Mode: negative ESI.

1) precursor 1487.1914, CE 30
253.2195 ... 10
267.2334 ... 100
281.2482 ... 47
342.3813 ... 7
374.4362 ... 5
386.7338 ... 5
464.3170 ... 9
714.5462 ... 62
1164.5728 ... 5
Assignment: Unknown. RT = 16.0 min

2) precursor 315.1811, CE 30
59.0139 ... 100 [C2H3O2-]
87.0086 ... 30 [C3H3O3-]
217.8936 ... 14
247.1972 ... 13
313.0222 ... 11
315.1816 ... 28 [C16H27O6- precursor]
Assignment: Ion formula C16H27O6-; adduct and structure open. RT = 16.0 min

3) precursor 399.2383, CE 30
57.0346 ... 38 [C3H5O-]
58.0698 ... 31
59.0140 ... 100 [C2H3O2-]
63.8886 ... 38
Assignment: Ion formula C21H35O7-; adduct and structure open. RT = 16.0 min

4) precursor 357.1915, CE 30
59.0138 ... 100 [C2H3O2-]
87.0088 ... 39 [C3H3O3-]
119.8482 ... 23
143.0709 ... 35 [C7H11O3-]
216.8510 ... 27
357.1890 ... 38 [C18H29O7- precursor]
Assignment: Ion formula C18H29O7-; adduct and structure open. RT = 16.0 min

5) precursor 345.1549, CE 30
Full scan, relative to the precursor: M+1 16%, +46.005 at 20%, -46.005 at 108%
57.0345 ... 26 [C3H5O-]
59.0137 ... 100 [C2H3O2-]
73.0299 ... 18 [C3H5O2-]
87.0087 ... 25 [C3H3O3-]
113.0608 ... 31 [C6H9O2-]
207.7544 ... 14
345.1553 ... 36 [C16H25O8- precursor]
Assignment: Ion formula C16H25O8-; adduct and structure open. RT = 16.0 min

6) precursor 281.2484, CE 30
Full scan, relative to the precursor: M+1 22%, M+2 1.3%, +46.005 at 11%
87.0086 ... 1
237.1864 ... 1 [C15H25O2- loss of C3H8]
281.2485 ... 100 [C18H33O2- precursor]
Assignment: Ion formula C18H33O2-; adduct and structure open. Another ion of the same compound would help confirm this. RT = 16.0 min

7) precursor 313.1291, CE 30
59.0138 ... 100 [C2H3O2-]
87.0088 ... 25 [C3H3O3-]
91.0222 ... 78
295.2279 ... 22
Assignment: Ion formula C15H21O7-; adduct and structure open. Another ion of the same compound would help confirm this. RT = 16.0 min

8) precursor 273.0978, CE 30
57.0346 ... 26 [C3H5O-]
59.0138 ... 100 [C2H3O2-]
87.0090 ... 62 [C3H3O3-]
96.9528 ... 16
146.9074 ... 19
155.0714 ... 17 [C8H11O3-]
169.0871 ... 28 [C9H13O3-]
198.1703 ... 18
213.0777 ... 77 [C10H13O5- loss of C2H4O2]
273.0980 ... 43 [C12H17O7- precursor]
Assignment: Ion formula C12H17O7-; adduct and structure open. RT = 16.0 min

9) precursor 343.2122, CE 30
57.0344 ... 24 [C3H5O-]
59.0137 ... 100 [C2H3O2-]
87.0087 ... 22 [C3H3O3-]
113.0609 ... 28 [C6H9O2-]
317.6778 ... 22
Assignment: Ion formula C18H31O6-; adduct and structure open. RT = 16.0 min

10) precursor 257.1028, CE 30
59.0136 ... 63 [C2H3O2-]
87.0086 ... 85 [C3H3O3-]
100.1361 ... 52
120.9281 ... 56
153.0924 ... 100 [C9H13O2-]
155.0716 ... 89 [C8H11O3-]
Assignment: Ion formula C12H17O6-; adduct and structure open. RT = 15.9 min

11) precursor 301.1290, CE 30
57.0348 ... 20 [C3H5O-]
59.0137 ... 100 [C2H3O2-]
83.8796 ... 19
87.0089 ... 25 [C3H3O3-]
98.8916 ... 16
99.0451 ... 20 [C5H7O2-]
113.0613 ... 16 [C6H9O2-]
180.1741 ... 15
301.1289 ... 27 [C14H21O7- precursor]
Assignment: Ion formula C14H21O7-; adduct and structure open. RT = 16.0 min

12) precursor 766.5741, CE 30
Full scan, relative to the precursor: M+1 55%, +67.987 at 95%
87.0137 ... 6
303.2332 ... 100 [C20H31O2-]
304.2367 ... 16
305.2486 ... 21 [C20H33O2-]
462.3337 ... 7
480.3436 ... 10
494.1094 ... 7
766.5744 ... 16 [C44H81NO7P- precursor]
Assignment: C44H81NO7P-; most likely C44H82NO7P as [M-H]-. No structure assigned. Likely class: Glycerophospholipids. RT = 16.0 min

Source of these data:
Organism: Caenorhabditis elegans
Mass spectrometer: Thermo Orbitrap ID-X Tribrid
Study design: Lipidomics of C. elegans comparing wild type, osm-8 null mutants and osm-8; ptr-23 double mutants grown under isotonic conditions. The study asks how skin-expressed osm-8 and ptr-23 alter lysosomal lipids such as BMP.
Sample metadata: material: whole worms (day 1 adults); genotype: osm-8(dr170) ptr-23(dr180) double mutant; time: day 1 adult; method: negative mode lipidomics, C18; medium: NGM plates with OP50, 51 mM NaCl
Project: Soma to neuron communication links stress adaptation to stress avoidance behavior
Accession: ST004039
